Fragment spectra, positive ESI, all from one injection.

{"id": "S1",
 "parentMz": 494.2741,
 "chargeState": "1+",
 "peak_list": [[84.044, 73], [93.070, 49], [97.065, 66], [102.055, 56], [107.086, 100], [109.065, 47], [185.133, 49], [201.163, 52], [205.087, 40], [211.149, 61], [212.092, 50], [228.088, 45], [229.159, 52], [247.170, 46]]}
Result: Ion formula C26H40NO8+; adduct and structure open. Confidence 0.99. RT 15.9 min.
Assigned peaks: m/z 84.044 C4H6NO+; m/z 93.070 C7H9+; m/z 97.065 C6H9O+; m/z 102.055 C4H8NO2+; m/z 107.086 C8H11+; m/z 109.065 C7H9O+; m/z 185.133 C14H17+; m/z 201.163 C15H21+; m/z 205.087 C12H13O3+; m/z 211.149 C16H19+; m/z 212.092 C10H14NO4+; m/z 228.088 C10H14NO5+; m/z 229.159 C16H21O+; m/z 247.170 C16H23O2+

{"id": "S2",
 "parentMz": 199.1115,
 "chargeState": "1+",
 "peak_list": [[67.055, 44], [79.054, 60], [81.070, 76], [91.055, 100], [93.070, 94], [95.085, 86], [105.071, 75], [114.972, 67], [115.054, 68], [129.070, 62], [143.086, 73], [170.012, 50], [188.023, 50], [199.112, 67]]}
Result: Ion formula C14H15O+; adduct and structure open. Confidence 0.98. RT 15.8 min.
Assigned peaks: m/z 67.055 C5H7+; m/z 79.054 C6H7+; m/z 81.070 C6H9+; m/z 91.055 C7H7+; m/z 93.070 C7H9+; m/z 95.085 C7H11+; m/z 105.071 C8H9+; m/z 115.054 C9H7+; m/z 129.070 C10H9+; m/z 143.086 C11H11+; m/z 199.112 C14H15O+ (precursor)

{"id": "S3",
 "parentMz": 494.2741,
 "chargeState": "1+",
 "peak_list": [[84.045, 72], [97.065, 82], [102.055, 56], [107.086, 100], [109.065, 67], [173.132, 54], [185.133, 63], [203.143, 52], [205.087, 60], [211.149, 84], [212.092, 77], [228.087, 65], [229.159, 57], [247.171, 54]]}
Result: Ion formula C26H40NO8+; adduct and structure open. Confidence 0.99. RT 15.8 min.
Assigned peaks: m/z 84.045 C4H6NO+; m/z 97.065 C6H9O+; m/z 102.055 C4H8NO2+; m/z 107.086 C8H11+; m/z 109.065 C7H9O+; m/z 173.132 C13H17+; m/z 185.133 C14H17+; m/z 203.143 C14H19O+; m/z 205.087 C12H13O3+; m/z 211.149 C16H19+; m/z 212.092 C10H14NO4+; m/z 228.087 C10H14NO5+; m/z 229.159 C16H21O+; m/z 247.171 C16H23O2+

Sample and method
Organism: Streptomyces
Instrument: maXis
Preparation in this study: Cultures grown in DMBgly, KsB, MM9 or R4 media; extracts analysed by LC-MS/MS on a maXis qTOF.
Medium: R4
Strain: DH12
Project: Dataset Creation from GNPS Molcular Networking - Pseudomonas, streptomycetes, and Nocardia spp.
